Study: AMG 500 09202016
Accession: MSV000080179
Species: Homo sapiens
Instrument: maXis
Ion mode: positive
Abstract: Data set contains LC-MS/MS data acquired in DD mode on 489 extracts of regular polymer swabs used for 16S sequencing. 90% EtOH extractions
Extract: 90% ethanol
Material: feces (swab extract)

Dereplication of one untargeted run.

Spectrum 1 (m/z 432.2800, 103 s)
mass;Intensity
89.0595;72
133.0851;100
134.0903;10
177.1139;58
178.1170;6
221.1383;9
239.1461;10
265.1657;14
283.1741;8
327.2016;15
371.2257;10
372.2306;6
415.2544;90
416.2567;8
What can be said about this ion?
Composition C18H42NO10+; not identified further. Class: Organooxygen compounds.
Peaks: 89.0595 C4H9O2+; 133.0851 C6H13O3+; 177.1139 C11H15NO+•; 221.1383 C10H21O5+; 283.1741 C12H27O7+ loss of C6H15NO3; 327.2016 C14H31O8+ loss of C4H11NO2; 371.2257 C16H35O9+ loss of C2H7NO; 415.2544 C18H39O10+ loss of NH3

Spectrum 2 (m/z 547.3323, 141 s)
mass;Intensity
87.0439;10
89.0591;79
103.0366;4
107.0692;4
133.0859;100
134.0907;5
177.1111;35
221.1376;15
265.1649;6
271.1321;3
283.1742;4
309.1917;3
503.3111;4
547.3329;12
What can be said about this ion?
Composition C24H51O13+; not identified further. Class: Organooxygen compounds.
Peaks: 87.0439 C4H7O2+; 89.0591 C4H9O2+; 133.0859 C6H13O3+; 177.1111 C8H17O4+; 221.1376 C10H21O5+; 265.1649 C12H25O6+; 547.3329 precursor

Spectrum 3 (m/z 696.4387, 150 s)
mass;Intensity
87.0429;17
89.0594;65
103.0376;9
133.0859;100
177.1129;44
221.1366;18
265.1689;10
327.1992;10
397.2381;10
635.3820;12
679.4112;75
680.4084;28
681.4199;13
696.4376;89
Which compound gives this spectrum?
Composition C30H66NO16+; not identified further. Class: Organooxygen compounds.
Peaks: 89.0594 C4H9O2+; 133.0859 C6H13O3+; 177.1129 C8H17O4+; 327.1992 C14H31O8+; 635.3820 C28H59O15+ loss of C2H7NO; 679.4112 C30H63O16+ loss of NH3; 680.4084 C29H62NO16+ loss of CH4; 696.4376 precursor

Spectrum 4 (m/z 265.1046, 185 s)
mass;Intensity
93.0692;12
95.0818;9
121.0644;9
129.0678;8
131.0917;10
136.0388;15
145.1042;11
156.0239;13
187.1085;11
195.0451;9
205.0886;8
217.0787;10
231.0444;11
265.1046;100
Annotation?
Unknown.

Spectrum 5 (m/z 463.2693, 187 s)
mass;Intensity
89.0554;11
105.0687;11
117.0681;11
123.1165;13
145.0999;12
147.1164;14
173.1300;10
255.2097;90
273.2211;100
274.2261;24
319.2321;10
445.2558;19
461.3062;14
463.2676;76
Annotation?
Composition C26H39O7+; not identified further. Class: Prenol lipids.
Peaks: 105.0687 C8H9+; 123.1165 C9H15+; 147.1164 C11H15+; 255.2097 C19H27+; 273.2211 C19H29O+ loss of C7H10O6; 445.2558 C26H37O6+ loss of H2O

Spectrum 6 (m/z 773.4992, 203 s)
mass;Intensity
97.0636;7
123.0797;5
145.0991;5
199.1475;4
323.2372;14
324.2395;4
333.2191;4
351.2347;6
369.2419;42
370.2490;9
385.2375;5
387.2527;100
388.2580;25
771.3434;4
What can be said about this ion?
Composition C48H69O8+; not identified further. Class: Steroids and steroid derivatives.
Peaks: 123.0797 C8H11O+; 199.1475 C15H19+; 323.2372 C23H31O+; 369.2419 C24H33O3+; 385.2375 C24H33O4+; 387.2527 C24H35O4+

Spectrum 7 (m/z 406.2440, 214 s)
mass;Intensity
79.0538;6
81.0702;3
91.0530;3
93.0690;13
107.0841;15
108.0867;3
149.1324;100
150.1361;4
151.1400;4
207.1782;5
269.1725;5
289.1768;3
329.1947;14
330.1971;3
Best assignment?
C19H36NO8+; most likely C19H32O8 as [M+NH4]+. No structure assigned. Class: Carboxylic acids and derivatives.
Peaks: 79.0538 C6H7+; 93.0690 C7H9+; 149.1324 C11H17+; 329.1947 C17H29O6+ loss of C2H7NO2

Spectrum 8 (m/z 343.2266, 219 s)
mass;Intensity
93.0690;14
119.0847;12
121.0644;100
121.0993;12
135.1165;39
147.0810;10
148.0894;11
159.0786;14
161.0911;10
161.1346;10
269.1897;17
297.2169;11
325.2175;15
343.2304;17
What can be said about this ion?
C22H31O3+; most likely C22H30O3 as [M+H]+. No structure assigned. Class: Steroids and steroid derivatives.
Peaks: 93.0690 C7H9+; 119.0847 C9H11+; 121.0644 C8H9O+; 135.1165 C10H15+; 147.0810 C10H11O+ loss of C12H20O2; 269.1897 C19H25O+ loss of C3H6O2; 325.2175 C22H29O2+ loss of H2O; 343.2304 precursor
Candidates for C22H30O3 [M+H]+, with the chance of each: 3-oxo-23,24-bisnorchola-1,4-dien-22-oate, CC(C(=O)O)C1CCC2C3CCC4=CC(=O)C=CC4(C)C3CCC12C: 34%; not listed: 66%

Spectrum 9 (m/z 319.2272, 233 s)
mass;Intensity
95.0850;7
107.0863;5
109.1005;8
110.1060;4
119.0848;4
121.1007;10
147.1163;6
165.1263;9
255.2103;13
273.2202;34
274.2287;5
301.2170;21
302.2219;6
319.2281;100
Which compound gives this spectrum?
Composition C20H31O3+; not identified further. Class: Prenol lipids.
Peaks: 95.0850 C7H11+; 107.0863 C8H11+; 109.1005 C8H13+; 119.0848 C9H11+; 121.1007 C9H13+ loss of C11H18O3; 147.1163 C11H15+ loss of C9H16O3; 165.1263 C11H17O+ loss of C9H14O2; 255.2103 C19H27+ loss of CH2O2 + H2O; 273.2202 C19H29O+ loss of CH2O2; 274.2287 C19H30O+•; 301.2170 C20H29O2+ loss of H2O; 319.2281 precursor

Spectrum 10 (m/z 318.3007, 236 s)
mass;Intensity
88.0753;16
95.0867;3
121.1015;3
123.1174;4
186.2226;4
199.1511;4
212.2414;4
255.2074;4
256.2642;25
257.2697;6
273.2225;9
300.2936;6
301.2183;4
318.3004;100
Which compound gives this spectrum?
Composition C18H40NO3+; not identified further.
Peaks: 88.0753 C4H10NO+; 121.1015 C9H13+ loss of C9H27NO3; 123.1174 C9H15+ loss of C9H25NO3; 256.2642 C16H34NO+ loss of C2H6O2; 318.3004 precursor

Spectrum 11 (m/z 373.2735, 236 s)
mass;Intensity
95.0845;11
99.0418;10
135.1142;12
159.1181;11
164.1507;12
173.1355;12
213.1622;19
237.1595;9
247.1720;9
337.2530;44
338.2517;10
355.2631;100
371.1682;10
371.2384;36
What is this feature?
Composition C24H37O3+; not identified further. Class: Steroids and steroid derivatives.
Peaks: 95.0845 C7H11+; 337.2530 C24H33O+ loss of 2 H2O; 355.2631 C24H35O2+ loss of H2O

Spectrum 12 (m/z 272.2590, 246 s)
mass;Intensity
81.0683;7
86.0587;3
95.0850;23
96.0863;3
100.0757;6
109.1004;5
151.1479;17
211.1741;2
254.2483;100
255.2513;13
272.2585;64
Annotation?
Composition C16H34NO2+; not identified further.
Peaks: 95.0850 C7H11+ loss of C9H23NO2; 100.0757 C5H10NO+ loss of C11H24O; 109.1004 C8H13+ loss of C8H21NO2; 254.2483 C16H32NO+ loss of H2O; 272.2585 precursor

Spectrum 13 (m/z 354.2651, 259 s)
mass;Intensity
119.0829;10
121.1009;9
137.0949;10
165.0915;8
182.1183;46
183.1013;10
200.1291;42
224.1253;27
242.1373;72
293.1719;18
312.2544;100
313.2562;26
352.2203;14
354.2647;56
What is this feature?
Composition C20H36NO4+; not identified further.
Peaks: 121.1009 C9H13+; 137.0949 C9H13O+; 165.0915 C10H13O2+ loss of C10H23NO2; 182.1183 C10H16NO2+ loss of C10H20O2; 183.1013 C10H15O3+ loss of C10H21NO; 242.1373 C12H20NO4+ loss of C8H16; 312.2544 C18H34NO3+ loss of C2H2O; 354.2647 precursor

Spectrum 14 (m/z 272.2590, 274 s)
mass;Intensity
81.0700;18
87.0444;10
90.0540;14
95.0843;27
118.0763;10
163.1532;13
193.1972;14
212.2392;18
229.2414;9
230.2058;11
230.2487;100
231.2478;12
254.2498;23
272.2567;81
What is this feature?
Composition C16H34NO2+; not identified further.
Peaks: 81.0700 C6H9+ loss of C10H25NO2; 87.0444 C4H7O2+ loss of C12H27N; 90.0540 C3H8NO2+ loss of C13H26; 230.2487 C14H32NO+ loss of C2H2O; 272.2567 precursor

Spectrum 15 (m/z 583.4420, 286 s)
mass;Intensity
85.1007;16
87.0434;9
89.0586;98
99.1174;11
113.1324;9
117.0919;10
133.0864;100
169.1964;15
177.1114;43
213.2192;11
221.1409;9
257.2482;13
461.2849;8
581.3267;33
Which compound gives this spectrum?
[M+H]+ of C30H62O10: Polidocanol, CCCCCCCCCCCCOCCOCCOCCOCCOCCOCCOCCOCCOCCO, or an isomer much like it. Class: Organooxygen compounds.
Peaks: 85.1007 C6H13+; 87.0434 C4H7O2+; 89.0586 C4H9O2+; 99.1174 C7H15+; 113.1324 C8H17+; 133.0864 C6H13O3+; 177.1114 C8H17O4+; 257.2482 C16H33O2+
Candidates for C30H62O10 [M+H]+, with the chance of each: Polidocanol, CCCCCCCCCCCCOCCOCCOCCOCCOCCOCCOCCOCCOCCO: 48%; not listed: 52%

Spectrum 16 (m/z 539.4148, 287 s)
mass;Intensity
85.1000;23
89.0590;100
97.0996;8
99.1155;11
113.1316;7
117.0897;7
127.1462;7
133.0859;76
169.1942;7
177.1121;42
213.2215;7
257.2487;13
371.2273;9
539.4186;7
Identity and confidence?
C28H59O9+; most likely C28H58O9 as [M+H]+. No structure assigned. Class: Organooxygen compounds.
Peaks: 89.0590 C4H9O2+; 113.1316 C8H17+; 133.0859 C6H13O3+; 169.1942 C12H25+; 177.1121 C8H17O4+; 213.2215 C14H29O+; 371.2273 C16H35O9+ loss of C12H24; 539.4186 precursor
Candidates for C28H58O9 [M+H]+, with the chance of each: Octaethylene glycol monododecyl ether, CCCCCCCCCCCCOCCOCCOCCOCCOCCOCCOCCOCCO: 50%; not listed: 50%

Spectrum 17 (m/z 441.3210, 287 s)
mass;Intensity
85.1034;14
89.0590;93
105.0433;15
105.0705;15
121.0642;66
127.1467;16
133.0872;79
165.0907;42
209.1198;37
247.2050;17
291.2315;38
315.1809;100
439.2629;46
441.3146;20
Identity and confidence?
C25H45O6+; most likely C25H44O6 as [M+H]+. No structure assigned. Class: Benzene and substituted derivatives.
Peaks: 105.0705 C8H9+; 121.0642 C8H9O+; 165.0907 C10H13O2+; 247.2050 C17H27O+ loss of C8H18O5; 291.2315 C19H31O2+ loss of C6H14O4; 315.1809 C16H27O6+ loss of C9H18
Candidates for C25H44O6 [M+H]+, with the chance of each: CCCCCCC(C)(C)c1ccc(OCCOCCOCCOCCOCCO)cc1: 23%; CCCCCCCCCc1ccc(OCCOCCOCCOCCOCCO)cc1: 22%; not listed: 55%

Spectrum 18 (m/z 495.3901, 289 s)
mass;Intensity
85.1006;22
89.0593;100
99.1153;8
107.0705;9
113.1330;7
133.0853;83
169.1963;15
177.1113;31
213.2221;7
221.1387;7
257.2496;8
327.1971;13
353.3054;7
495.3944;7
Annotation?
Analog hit: Laureth-5 | CCCCCCCCCCCCOCCOCCOCCOCCOCCO | [M+H]+ | delta +88.0524 | +C4H8O2. Likely C26H54O8, observed as [M+H]+. The formula is firmer than the structure.
Peaks: 85.1006 C6H13+; 89.0593 C4H9O2+; 113.1330 C8H17+; 133.0853 C6H13O3+; 177.1113 C8H17O4+; 221.1387 C10H21O5+; 495.3944 precursor

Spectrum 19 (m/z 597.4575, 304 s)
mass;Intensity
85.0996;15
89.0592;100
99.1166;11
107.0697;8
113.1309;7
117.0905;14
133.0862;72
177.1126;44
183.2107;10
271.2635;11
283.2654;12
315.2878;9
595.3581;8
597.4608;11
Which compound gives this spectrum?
C31H65O10+; most likely C31H64O10 as [M+H]+. No structure assigned. Class: Organooxygen compounds.
Peaks: 89.0592 C4H9O2+; 99.1166 C7H15+; 107.0697 C4H11O3+; 117.0905 C6H13O2+; 133.0862 C6H13O3+; 177.1126 C8H17O4+; 183.2107 C13H27+; 271.2635 C17H35O2+; 315.2878 C19H39O3+; 597.4608 precursor
Candidates for C31H64O10 [M+H]+, with the chance of each: CCCCCCCCCCCCCOCCOCCOCCOCCOCCOCCOCCOCCOCCO: 23%; CC(C)CCCCCCCCCCOCCOCCOCCOCCOCCOCCOCCOCCOCCO: 4%; CCCCCCCCCCC(C)COCCOCCOCCOCCOCCOCCOCCOCCOCCO: 3%; not listed: 70%

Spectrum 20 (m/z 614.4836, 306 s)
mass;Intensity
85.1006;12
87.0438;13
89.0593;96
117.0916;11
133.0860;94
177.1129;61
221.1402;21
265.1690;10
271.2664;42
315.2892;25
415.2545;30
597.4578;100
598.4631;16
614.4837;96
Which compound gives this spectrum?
Composition C31H68NO10+; not identified further. Class: Organooxygen compounds.
Peaks: 85.1006 C6H13+; 87.0438 C4H7O2+; 89.0593 C4H9O2+; 117.0916 C6H13O2+; 133.0860 C6H13O3+; 177.1129 C8H17O4+; 221.1402 C13H19NO2+•; 315.2892 C19H39O3+; 415.2545 C18H39O10+ loss of C13H29N; 597.4578 C31H65O10+ loss of NH3; 614.4837 precursor

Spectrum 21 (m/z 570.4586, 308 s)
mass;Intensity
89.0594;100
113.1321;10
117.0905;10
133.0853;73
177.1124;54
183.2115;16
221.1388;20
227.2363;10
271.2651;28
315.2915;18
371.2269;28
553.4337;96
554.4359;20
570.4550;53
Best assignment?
C29H64NO9+; most likely C29H60O9 as [M+NH4]+. No structure assigned. Class: Organooxygen compounds.
Peaks: 89.0594 C4H9O2+; 113.1321 C8H17+; 117.0905 C6H13O2+; 133.0853 C6H13O3+; 177.1124 C8H17O4+; 183.2115 C13H27+; 221.1388 C10H21O5+; 227.2363 C15H31O+; 371.2269 C16H35O9+ loss of C13H29N; 570.4550 precursor
Candidates for C29H60O9 [M+NH4]+, with the chance of each: CCCCCCCCCCCCCOCCOCCOCCOCCOCCOCCOCCOCCO: 33%; CC(C)CCCCCCCCCCOCCOCCOCCOCCOCCOCCOCCOCCO: 7%; not listed: 60%

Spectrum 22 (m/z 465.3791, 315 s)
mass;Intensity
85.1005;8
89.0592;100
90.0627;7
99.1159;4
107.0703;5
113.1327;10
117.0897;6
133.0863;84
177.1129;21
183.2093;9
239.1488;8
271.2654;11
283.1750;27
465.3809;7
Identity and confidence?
C25H53O7+; most likely C25H52O7 as [M+H]+. No structure assigned. Class: Organooxygen compounds.
Peaks: 85.1005 C6H13+; 99.1159 C7H15+; 107.0703 C4H11O3+; 113.1327 C8H17+; 239.1488 C10H23O6+; 283.1750 C12H27O7+ loss of C13H26; 465.3809 precursor
Candidates for C25H52O7 [M+H]+, with the chance of each: CCCCCCCCCCCCCOCCOCCOCCOCCOCCOCCO: 30%; CC(C)CCCCCCCCCCOCCOCCOCCOCCOCCOCCO: 5%; not listed: 65%

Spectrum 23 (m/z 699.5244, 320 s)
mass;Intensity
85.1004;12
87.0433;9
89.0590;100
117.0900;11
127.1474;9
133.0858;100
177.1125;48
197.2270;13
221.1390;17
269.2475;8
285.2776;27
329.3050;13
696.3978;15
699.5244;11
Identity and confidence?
C36H75O12+; most likely C36H74O12 as [M+H]+. No structure assigned. Class: Organooxygen compounds.
Peaks: 85.1004 C6H13+; 87.0433 C4H7O2+; 89.0590 C4H9O2+; 117.0900 C6H13O2+; 127.1474 C9H19+; 133.0858 C6H13O3+; 177.1125 C8H17O4+; 197.2270 C14H29+; 221.1390 C10H21O5+; 269.2475 C17H33O2+; 285.2776 C18H37O2+; 329.3050 C20H41O3+; 699.5244 precursor
Candidates for C36H74O12 [M+H]+, with the chance of each: CCCCCCCCCCCCCCOCCOCCOCCOCCOCCOCCOCCOCCOCCOCCOCCO: 47%; not listed: 53%

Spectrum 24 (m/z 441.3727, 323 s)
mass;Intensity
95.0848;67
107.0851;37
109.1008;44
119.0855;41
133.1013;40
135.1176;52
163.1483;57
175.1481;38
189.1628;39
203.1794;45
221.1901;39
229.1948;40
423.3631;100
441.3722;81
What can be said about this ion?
Composition C30H49O2+; not identified further. Class: Prenol lipids.
Peaks: 95.0848 C7H11+; 107.0851 C8H11+; 109.1008 C8H13+; 119.0855 C9H11+; 133.1013 C10H13+; 135.1176 C10H15+; 163.1483 C12H19+; 175.1481 C13H19+; 189.1628 C14H21+; 203.1794 C15H23+; 221.1901 C15H25O+; 229.1948 C17H25+; 423.3631 C30H47O+ loss of H2O; 441.3722 precursor

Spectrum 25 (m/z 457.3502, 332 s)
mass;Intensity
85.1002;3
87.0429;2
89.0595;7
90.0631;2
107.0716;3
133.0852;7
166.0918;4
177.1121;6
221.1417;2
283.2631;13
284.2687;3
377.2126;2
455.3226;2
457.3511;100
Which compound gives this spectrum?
C24H50NaO6+; most likely C24H50O6 as [M+Na]+. No structure assigned. Class: Organooxygen compounds. Another ion of the same compound would help confirm this.
Peaks: 85.1002 C6H13+; 283.2631 C18H35O2+ loss of C6H15NaO4; 457.3511 precursor

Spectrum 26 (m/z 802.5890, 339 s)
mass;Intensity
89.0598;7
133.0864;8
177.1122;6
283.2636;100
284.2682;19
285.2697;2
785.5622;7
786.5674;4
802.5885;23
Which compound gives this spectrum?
C40H84NO14+; most likely C40H80O14 as [M+NH4]+. No structure assigned. Class: Fatty Acyls.
Peaks: 89.0598 C4H9O2+; 133.0864 C6H13O3+; 177.1122 C8H17O4+; 283.2636 C18H35O2+; 785.5622 C40H81O14+ loss of NH3; 802.5885 precursor
Candidates for C40H80O14 [M+NH4]+, with the chance of each: CCCCCCCCCCCCCCCC(=O)OCCOCCOCCOCCOCCOCCOCCOCCOCCOCCOCCOCCO: 56%; not listed: 44%

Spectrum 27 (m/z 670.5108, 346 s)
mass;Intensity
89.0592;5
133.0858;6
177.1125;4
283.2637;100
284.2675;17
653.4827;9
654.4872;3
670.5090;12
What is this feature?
C34H72NO11+; most likely C34H68O11 as [M+NH4]+. No structure assigned. Class: Fatty Acyls.
Peaks: 89.0592 C4H9O2+; 133.0858 C6H13O3+; 283.2637 C18H35O2+; 653.4827 C34H69O11+ loss of NH3; 670.5090 precursor
Candidates for C34H68O11 [M+NH4]+, with the chance of each: CCCCCCCCCCCCCCCC(=O)OCCOCCOCCOCCOCCOCCOCCOCCOCCO: 62%; not listed: 38%

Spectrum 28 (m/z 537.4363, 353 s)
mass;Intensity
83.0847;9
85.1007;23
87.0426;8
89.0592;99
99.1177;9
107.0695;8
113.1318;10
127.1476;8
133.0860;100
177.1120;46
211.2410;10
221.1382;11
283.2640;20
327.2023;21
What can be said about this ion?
C29H61O8+; most likely C29H60O8 as [M+H]+. No structure assigned. Class: Organooxygen compounds.
Peaks: 83.0847 C6H11+; 85.1007 C6H13+; 99.1177 C7H15+; 107.0695 C4H11O3+; 113.1318 C8H17+; 127.1476 C9H19+; 211.2410 C15H31+; 283.2640 C18H35O2+; 327.2023 C14H31O8+
Candidates for C29H60O8 [M+H]+, with the chance of each: CCCCCCCCCCCCCCCOCCOCCOCCOCCOCCOCCOCCO: 37%; CC(C)CCCC(C)CCCC(C)CCOCCOCCOCCOCCOCCOCCOCCO: 3%; not listed: 60%

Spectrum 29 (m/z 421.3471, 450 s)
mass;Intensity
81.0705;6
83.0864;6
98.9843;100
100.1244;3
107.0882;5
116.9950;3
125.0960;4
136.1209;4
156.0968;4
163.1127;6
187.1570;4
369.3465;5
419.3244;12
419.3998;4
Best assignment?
No annotation.

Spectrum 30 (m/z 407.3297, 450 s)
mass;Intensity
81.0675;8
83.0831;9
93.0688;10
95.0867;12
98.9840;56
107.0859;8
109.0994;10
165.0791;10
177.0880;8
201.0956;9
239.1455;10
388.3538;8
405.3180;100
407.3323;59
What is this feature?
No confident match or formula.

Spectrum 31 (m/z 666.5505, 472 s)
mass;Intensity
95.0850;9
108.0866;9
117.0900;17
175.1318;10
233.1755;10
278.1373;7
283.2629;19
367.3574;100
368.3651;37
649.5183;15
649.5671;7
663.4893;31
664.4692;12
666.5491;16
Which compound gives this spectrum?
No confident match or formula.

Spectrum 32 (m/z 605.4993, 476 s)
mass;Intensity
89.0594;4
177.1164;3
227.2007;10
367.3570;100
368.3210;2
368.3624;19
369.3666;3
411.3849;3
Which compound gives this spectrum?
C34H69O8+; most likely C34H68O8 as [M+H]+. No structure assigned. Class: Fatty Acyls.
Peaks: 227.2007 C14H27O2+; 367.3570 C24H47O2+
Candidates for C34H68O8 [M+H]+, with the chance of each: CCCCCCCCCCCCCCCCCCCCCC(=O)OCCOCCOCCOCCOCCOCCO (in silico): 20%; not listed: 80%
